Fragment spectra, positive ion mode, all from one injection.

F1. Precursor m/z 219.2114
- 67.0546	15% "C5H7+"
- 69.0702	8% "C5H9+"
- 79.0544	16% "C6H7+"
- 81.0702	33% "C6H9+"
- 93.0700	33% "C7H9+"
- 95.0855	33% "C7H11+"
- 107.0857	41% "C8H11+"
- 109.1011	22% "C8H13+"
- 121.1012	57% "C9H13+"
- 123.1167	15% "C9H15+"
- 135.1169	69% "C10H15+"
- 149.1325	47% "C11H17+"
- 163.1481	31% "C12H19+"
- 219.2110	100% "C16H27+ (precursor)"
Assignment: Composition C16H27+; not identified further. Eluted at 371 s.

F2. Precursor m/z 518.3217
- 86.0966	17% "C5H12N+"
- 104.1071	100% "C5H14NO+"
- 146.9819	19% "C2H5NaO4P+"
- 313.2733	8% "C19H37O3+"
- 459.2484	39% "C21H41NaO7P+"
- 460.2526	4%
- 518.3216	7% "C24H50NNaO7P+ (precursor)"
Assignment: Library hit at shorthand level: LPC 16:0 | C24H50NO7P | [M+Na]+. Eluted at 373 s.

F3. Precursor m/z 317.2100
- 91.0546	12% "C7H7+"
- 105.0701	12% "C8H9+"
- 117.0702	12% "C9H9+"
- 119.0858	19% "C9H11+"
- 131.0860	19% "C10H11+"
- 143.0857	23% "C11H11+"
- 145.1015	18% "C11H13+"
- 147.0806	19% "C10H11O+"
- 169.1015	21% "C13H13+"
- 183.1180	17%
- 271.2058	27% "C19H27O+"
- 281.1908	30% "C20H25O+"
- 299.2006	86% "C20H27O2+"
- 317.2114	100% "C20H29O3+ (precursor)"
Assignment: Composition C20H29O3+; not identified further. Eluted at 266 s.

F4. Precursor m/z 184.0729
- 60.0813	12% "C3H10N+"
- 71.0732	2%
- 86.0966	62% "C5H12N+"
- 98.9843	3% "H4O4P+"
- 124.9999	42% "C2H6O4P+"
- 184.0735	100% "C5H15NO4P+ (precursor)"
Assignment: Composition C5H15NO4P+; not identified further. Possibly formed in the source. Eluted at 352 s.

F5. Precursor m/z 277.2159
- 67.0546	27% "C5H7+"
- 69.0702	17% "C5H9+"
- 79.0544	27% "C6H7+"
- 81.0701	33% "C6H9+"
- 93.0699	51% "C7H9+"
- 95.0492	20% "C6H7O+"
- 95.0855	21% "C7H11+"
- 107.0855	32% "C8H11+"
- 109.1014	17% "C8H13+"
- 121.1013	21% "C9H13+"
- 135.1169	23% "C10H15+"
- 147.1168	18% "C11H15+"
- 151.1119	19% "C10H15O+"
- 277.2159	100% "C18H29O2+ (precursor)"
Assignment: Composition C18H29O2+; not identified further. Eluted at 386 s.

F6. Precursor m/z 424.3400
- 60.0814	13% "C3H10N+"
- 69.0703	6% "C5H9+"
- 83.0863	4%
- 85.0286	100% "C4H5O2+"
- 144.1023	4%
- 188.0551	3%
- 225.7697	3%
- 424.3421	38% "C25H46NO4+ (precursor)"
Assignment: Composition C25H46NO4+; not identified further. Class: Fatty Acyls. Eluted at 376 s.

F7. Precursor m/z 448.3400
- 60.0813	11% "C3H10N+"
- 78.9317	5%
- 81.0701	22% "C6H9+"
- 85.0286	100% "C4H5O2+"
- 91.0540	6% "C7H7+"
- 91.9253	7%
- 93.0699	6% "C7H9+"
- 95.0854	6% "C7H11+"
- 107.0857	5% "C8H11+"
- 121.1010	6%
- 388.0042	6%
- 393.3278	7%
- 402.3276	6%
- 448.3427	64% "C27H46NO4+ (precursor)"
Assignment: Level 3: C27H45NO4 | [M+H]+ | CAR 20:4 or isomer. The chain is known only by its carbons and double bonds. (acylcarnitine). Eluted at 375 s.

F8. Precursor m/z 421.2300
- 77.8714	7%
- 146.9818	42% "C2H5NaO4P+"
- 203.0446	9% "C6H13NaO4P+"
- 221.0557	10% "C6H15NaO5P+"
- 321.1448	31% "C12H27NaO6P+"
- 421.2328	100% "C18H39NaO7P+ (precursor)"
Assignment: C18H39NaO7P+; most likely C18H39O7P as [M+Na]+. No structure assigned. Class: Organic phosphoric acids and derivatives. Eluted at 386 s.
Candidates for C18H39O7P [M+Na]+, with the chance of each: Tri(butoxyethyl)phosphate, CCCCOCCOP(=O)(OCCOCCCC)OCCOCCCC, p=17%; other, p=83%

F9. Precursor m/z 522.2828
- 55.0546	7% "C4H7+"
- 57.0340	7% "C3H5O+"
- 67.0546	17% "C5H7+"
- 69.0702	13% "C5H9+"
- 81.0701	24% "C6H9+"
- 83.0858	8% "C6H11+"
- 88.0394	8% "C3H6NO2+"
- 95.0856	20% "C7H11+"
- 107.0857	6% "C8H11+"
- 109.1012	9% "C8H13+"
- 121.1013	6% "C9H13+"
- 184.0736	8% "C5H15NO4P+"
- 337.2738	100% "C21H37O3+"
- 338.2761	10%
Assignment: Composition C24H45NO9P+; not identified further. Class: Glycerophospholipids. Eluted at 345 s.

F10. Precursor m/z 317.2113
- 55.0548	36% "C4H7+"
- 83.0494	33% "C5H7O+"
- 93.0701	25% "C7H9+"
- 101.0599	100% "C5H9O2+"
- 111.0442	92% "C6H7O2+"
- 117.0699	30% "C9H9+"
- 121.0650	89% "C8H9O+"
- 129.0547	44% "C6H9O3+"
- 173.1331	36% "C13H17+"
- 181.0858	53% "C10H13O3+"
- 189.1642	40% "C14H21+"
- 215.1435	36% "C15H19O+"
- 299.2007	35% "C20H27O2+"
- 317.2113	80% "C20H29O3+ (precursor)"
Assignment: Composition C20H29O3+; not identified further. Eluted at 229 s.

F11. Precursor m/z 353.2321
- 55.0548	23% "C4H7+"
- 71.0859	21% "C5H11+"
- 83.0493	30% "C5H7O+"
- 91.0543	17% "C7H7+"
- 93.0700	27% "C7H9+"
- 101.0598	100% "C5H9O2+"
- 111.0442	89% "C6H7O2+"
- 119.0857	21% "C9H11+"
- 129.0547	50% "C6H9O3+"
- 147.0654	20% "C6H11O4+"
- 157.1013	19% "C12H13+"
- 181.0863	29% "C10H13O3+"
- 189.1643	23% "C14H21+"
- 317.2110	24% "C20H29O3+"
Assignment: Composition C20H33O5+; not identified further. Eluted at 229 s.

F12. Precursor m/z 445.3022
- 70.0655	46% "C4H8N+"
- 72.0811	53% "C4H10N+"
- 74.0603	44% "C3H8NO+"
- 84.0446	14% "C4H6NO+"
- 84.0809	10% "C5H10N+"
- 86.0966	100% "C5H12N+"
- 129.1024	41% "C6H13N2O+"
- 185.1656	53% "C10H21N2O+"
- 187.1436	8% "C9H19N2O2+"
- 213.1597	15% "C11H21N2O2+"
- 215.1394	9% "C10H19N2O3+"
- 233.1503	46% "C10H21N2O4+"
- 275.8672	8%
- 314.2054	10%
Assignment: C21H41N4O6+; most likely C21H40N4O6 as [M+H]+. No structure assigned. Eluted at 179 s.

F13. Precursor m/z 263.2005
- 79.0545	33% "C6H7+"
- 81.0701	34% "C6H9+"
- 91.0543	28% "C7H7+"
- 93.0701	76% "C7H9+"
- 105.0701	46% "C8H9+"
- 107.0856	40% "C8H11+"
- 119.0856	58% "C9H11+"
- 121.1013	36% "C9H13+"
- 133.1013	55% "C10H13+"
- 147.1170	44% "C11H15+"
- 161.0964	27% "C11H13O+"
- 175.1121	28% "C12H15O+"
- 203.1798	28% "C15H23+"
- 263.2008	100% "C17H27O2+ (precursor)"
Assignment: Composition C17H27O2+; not identified further. Eluted at 340 s.

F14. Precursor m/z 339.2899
- 55.0548	26% "C4H7+"
- 57.0340	20% "C3H5O+"
- 57.0704	19% "C4H9+"
- 67.0546	24% "C5H7+"
- 69.0703	54% "C5H9+"
- 81.0702	39% "C6H9+"
- 83.0857	49% "C6H11+"
- 93.0701	18% "C7H9+"
- 95.0857	47% "C7H11+"
- 97.1014	33% "C7H13+"
- 109.1013	22% "C8H13+"
- 121.1013	21% "C9H13+"
- 135.1174	22% "C10H15+"
- 339.2900	100% "C21H39O3+ (precursor)"
Assignment: Composition C21H39O3+; not identified further. Class: Glycerolipids. Eluted at 367 s.

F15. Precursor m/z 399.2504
- 55.0547	28% "C4H7+"
- 57.0704	78% "C4H9+ from *CCCC"
- 59.0496	4% "C3H7O+"
- 83.0858	43% "C6H11+"
- 85.0285	5% "C4H5O2+"
- 98.9843	12% "H4O4P+"
- 101.0961	52% "C6H13O+ from *CCOCCCC"
- 107.8472	4%
- 143.0108	21% "C2H8O5P+"
- 169.0764	5%
- 199.0733	100% "C6H16O5P+"
- 299.1616	33% "C12H28O6P+ from *OP(=O)(OCCOCCCC)OCCOCCCC"
Assignment: Tri(butoxyethyl)phosphate, CCCCOCCOP(=O)(OCCOCCCC)OCCOCCCC; C18H39O7P, [M+H]+. No standard was run. Class: Organic phosphoric acids and derivatives. Eluted at 385 s.
Candidates for C18H39O7P [M+H]+, with the chance of each: Tri(butoxyethyl)phosphate, CCCCOCCOP(=O)(OCCOCCCC)OCCOCCCC, p=97%; other, p=3%

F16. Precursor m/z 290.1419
- 86.0059	12% "C3H4NS+"
- 93.0701	33% "C7H9+"
- 97.0107	26% "C5H5S+"
- 109.1016	15% "C8H13+"
- 132.0113	30% "C4H6NO2S+"
- 135.0803	12% "C9H11O+"
- 151.0579	13% "C9H11S+"
- 154.1226	42% "C9H16NO+"
- 186.1489	11% "C10H20NO2+"
- 212.1108	49% "C11H18NOS+"
- 230.1224	11%
- 244.1375	24% "C12H22NO2S+"
- 273.1162	65% "C13H21O4S+"
- 290.1417	100% "C13H24NO4S+ (precursor)"
Assignment: C13H24NO4S+; most likely C13H23NO4S as [M+H]+. No structure assigned. Class: Carboxylic acids and derivatives. Eluted at 200 s.
Candidates for C13H23NO4S [M+H]+, with the chance of each: COC(=O)CCCCCCCC1NC(C(=O)O)CS1 (in silico), p=19%; other, p=81%

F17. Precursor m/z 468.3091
- 60.0813	3%
- 86.0966	20% "C5H12N+"
- 104.1071	70% "C5H14NO+"
- 184.0736	100% "C5H15NO4P+"
- 450.2998	6% "C22H45NO6P+"
- 468.3095	9% "C22H47NO7P+ (precursor)"
Assignment: Fragments are those of a lysophosphatidylcholine. Mass fits LPC 14:0, C22H46NO7P, as [M+H]+. Branching and the place of the chain on the backbone are not determined. Eluted at 333 s.

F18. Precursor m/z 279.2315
- 67.0546	60% "C5H7+"
- 69.0702	20% "C5H9+"
- 81.0701	100% "C6H9+"
- 83.0857	25% "C6H11+"
- 93.0699	27% "C7H9+"
- 95.0855	100% "C7H11+"
- 97.1012	20% "C7H13+"
- 107.0856	24% "C8H11+"
- 109.1012	48% "C8H13+"
- 121.1012	46% "C9H13+"
- 123.1168	25% "C9H15+"
- 135.1169	38% "C10H15+"
- 149.1326	18% "C11H17+"
- 279.2316	80% "C18H31O2+ (precursor)"
Assignment: Composition C18H31O2+; not identified further. Class: Fatty Acyls. Possibly formed in the source. Eluted at 385 s.

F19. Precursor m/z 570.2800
- 67.0546	40% "C5H7+"
- 79.0545	31% "C6H7+"
- 81.0700	25% "C6H9+"
- 88.0394	9% "C3H6NO2+"
- 91.0543	32% "C7H7+"
- 93.0701	36% "C7H9+"
- 95.0857	18% "C7H11+"
- 105.0700	9% "C8H9+"
- 107.0855	9% "C8H11+"
- 117.0700	16% "C9H9+"
- 119.0856	24% "C9H11+"
- 131.0856	20% "C10H11+"
- 133.1012	15% "C10H13+"
- 385.2746	100% "C25H37O3+"
Assignment: Composition C28H45NO9P+; not identified further. Eluted at 349 s.

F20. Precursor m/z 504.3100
- 67.0548	23% "C5H7+"
- 69.0702	6% "C5H9+"
- 79.0544	7% "C6H7+"
- 81.0701	30% "C6H9+"
- 83.0857	4% "C6H11+"
- 91.0546	4%
- 93.0701	18% "C7H9+"
- 95.0857	20% "C7H11+"
- 105.0699	4% "C8H9+"
- 107.0858	6% "C8H11+"
- 109.1013	14% "C8H13+"
- 213.2436	3%
- 363.2898	100% "C23H39O3+"
- 364.2928	14%
Assignment: Fragments are those of a lysophosphatidylethanolamine. Mass fits LPE 20:3, C25H46NO7P, as [M+H]+. Eluted at 362 s.

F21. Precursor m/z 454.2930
- 57.0704	11% "C4H9+"
- 62.0605	24% "C2H8NO+"
- 71.0859	8% "C5H11+"
- 81.0700	4%
- 83.0857	3%
- 85.1014	7% "C6H13+"
- 95.0857	5% "C7H11+"
- 109.1012	4%
- 155.0105	8% "C3H8O5P+"
- 282.2795	9% "C18H36NO+"
- 313.2736	100% "C19H37O3+"
- 314.2771	8%
- 393.2428	4%
Assignment: [M+H]+ of LPE 16:0, C21H44NO7P (rule-based lipid annotation). Branching and the place of the chain on the backbone are not determined. Eluted at 365 s.

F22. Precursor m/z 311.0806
- 68.0499	8%
- 92.0496	6% "C6H6N+"
- 108.0445	46% "C6H6NO+"
- 127.0502	4% "C5H7N2O2+"
- 154.0614	4% "C6H8N3O2+"
- 155.0690	7%
- 156.0116	76% "C6H6NO2S+"
- 156.0770	100% "C6H10N3O2+"
- 173.0588	5%
- 218.0235	14% "C6H8N3O4S+"
- 230.0798	4%
- 236.0341	4%
- 245.1037	19% "C12H13N4O2+"
- 311.0808	93% "C12H15N4O4S+ (precursor)"
Assignment: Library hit: Sulfadimethoxine; C12H14N4O4S; [M+H]+; c1(S(=O)(=O)Nc2cc(OC)nc(OC)n2)ccc(N)cc1. Alternative with the same formula: Sulfadoxine (COc1ncnc(NS(=O)(=O)c2ccc(N)cc2)c1OC). Eluted at 208 s.

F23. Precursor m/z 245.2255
- 67.0546	9% "C5H7+"
- 81.0702	20% "C6H9+"
- 91.0542	9% "C7H7+"
- 95.0856	8% "C7H11+"
- 105.0701	23% "C8H9+"
- 119.0857	23% "C9H11+"
- 121.1013	20% "C9H13+"
- 133.1012	29% "C10H13+"
- 147.1167	32% "C11H15+"
- 161.1325	38% "C12H17+"
- 163.1487	18% "C12H19+"
- 175.1482	19% "C13H19+"
- 189.1635	20% "C14H21+"
- 245.2263	100% "C18H29+ (precursor)"
Assignment: Level 4: C18H29+. Eluted at 384 s.

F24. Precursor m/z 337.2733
- 55.0547	29% "C4H7+"
- 57.0339	23% "C3H5O+"
- 67.0546	55% "C5H7+"
- 69.0703	55% "C5H9+"
- 79.0544	11% "C6H7+"
- 81.0700	93% "C6H9+"
- 83.0856	34% "C6H11+"
- 91.0540	11% "C7H7+"
- 93.0700	26% "C7H9+"
- 95.0855	71% "C7H11+"
- 97.1014	27% "C7H13+"
- 107.0854	11% "C8H11+"
- 109.1013	31% "C8H13+"
- 337.2741	100% "C21H37O3+ (precursor)"
Assignment: Composition C21H37O3+; not identified further. Eluted at 380 s.

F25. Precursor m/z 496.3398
- 60.0813	5% "C3H10N+"
- 86.0965	19% "C5H12N+"
- 104.1070	87% "C5H14NO+"
- 124.9999	8% "C2H6O4P+"
- 184.0734	100% "C5H15NO4P+"
- 478.3293	5% "C24H49NO6P+"
- 496.3401	10% "C24H51NO7P+ (precursor)"
Assignment: [M+H]+ of LPC 16:0, C24H50NO7P (rule-based lipid annotation). The spectrum gives chain length, not branching or attachment site. Eluted at 368 s.

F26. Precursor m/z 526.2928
- 67.0547	32% "C5H7+"
- 79.0545	32% "C6H7+"
- 81.0701	23% "C6H9+"
- 91.0543	33% "C7H7+"
- 93.0700	34% "C7H9+"
- 95.0856	20% "C7H11+"
- 105.0700	22% "C8H9+"
- 107.0855	13% "C8H11+"
- 117.0700	13% "C9H9+"
- 119.0856	19% "C9H11+"
- 131.0857	14% "C10H11+"
- 133.1014	10% "C10H13+"
- 145.1012	10% "C11H13+"
- 385.2741	100% "C25H37O3+"
Assignment: Fragments are those of a lysophosphatidylethanolamine. Mass fits LPE 22:6, C27H44NO7P, as [M+H]+. Double-bond position and branching are not determined. Eluted at 351 s.

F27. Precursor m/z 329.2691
- 57.0340	35% "C3H5O+"
- 57.0703	41% "C4H9+"
- 67.0546	39% "C5H7+"
- 69.0703	66% "C5H9+"
- 81.0702	63% "C6H9+"
- 83.0856	62% "C6H11+"
- 93.0702	28% "C7H9+"
- 95.0854	48% "C7H11+"
- 97.1013	57% "C7H13+"
- 107.0855	25% "C8H11+"
- 121.1012	60% "C9H13+"
- 135.1169	35% "C10H15+"
- 311.2574	26% "C19H35O3+"
- 329.2692	100% "C19H37O4+ (precursor)"
Assignment: [M+H]+ of MG 16:1, C19H36O4. Eluted at 350 s.

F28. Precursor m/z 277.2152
- 55.0547	19% "C4H7+"
- 67.0547	26% "C5H7+"
- 79.0545	53% "C6H7+"
- 81.0701	36% "C6H9+"
- 93.0700	100% "C7H9+"
- 95.0855	34% "C7H11+"
- 107.0857	65% "C8H11+"
- 109.1016	22% "C8H13+"
- 119.0855	15% "C9H11+"
- 121.1012	74% "C9H13+"
- 133.1011	17% "C10H13+"
- 135.1170	88% "C10H15+"
- 149.1326	48% "C11H17+"
- 277.2162	85% "C18H29O2+ (precursor)"
Assignment: Composition C18H29O2+; not identified further. Eluted at 354 s.

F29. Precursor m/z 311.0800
- 68.0498	8%
- 108.0445	38% "C6H6NO+"
- 155.0688	5%
- 156.0115	69% "C6H6NO2S+ from *S(=O)(=O)c1ccc(N)cc1"
- 156.0771	87% "C6H10N3O2+ from *Nc1cc(OC)nc(OC)n1"
- 173.0577	3%
- 218.0232	10% "C6H8N3O4S+ from *S(=O)(=O)Nc1cc(OC)nc(OC)n1"
- 245.1036	18% "C12H13N4O2+"
- 311.0809	100% "C12H15N4O4S+ (precursor)"
Assignment: Level 2: Sulfadimethoxine | C12H14N4O4S | [M+H]+ | COc1cc(NS(=O)(=O)c2ccc(N)cc2)nc(OC)n1 Regioisomers cannot be ruled out by MS2. Eluted at 244 s.

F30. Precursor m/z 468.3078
- 57.0704	8% "C4H9+"
- 59.0482	6% "C3H7O+"
- 62.0604	32% "C2H8NO+"
- 71.0857	9% "C5H11+"
- 85.1012	8% "C6H13+"
- 98.9843	9% "H4O4P+"
- 105.9761	6%
- 155.0106	11% "C3H8O5P+"
- 221.8108	6%
- 296.2938	10% "C19H38NO+"
- 307.1237	6%
- 313.2752	9% "C19H37O3+"
- 327.2894	100% "C20H39O3+"
- 328.2934	8%
Assignment: Fragments are those of a lysophosphatidylethanolamine. Mass fits LPE 17:0, C22H46NO7P, as [M+H]+. Eluted at 384 s.

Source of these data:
Organism: Mus musculus
Acquired on: Q Exactive
Study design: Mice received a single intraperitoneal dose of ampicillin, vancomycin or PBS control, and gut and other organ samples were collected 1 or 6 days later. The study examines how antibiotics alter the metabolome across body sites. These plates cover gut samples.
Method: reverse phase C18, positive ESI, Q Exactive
Extract: methanol-water (1:1)
Material: jejunum
Study: ABX 3D Mouse Plates 1-16
Tags: 3DMouse
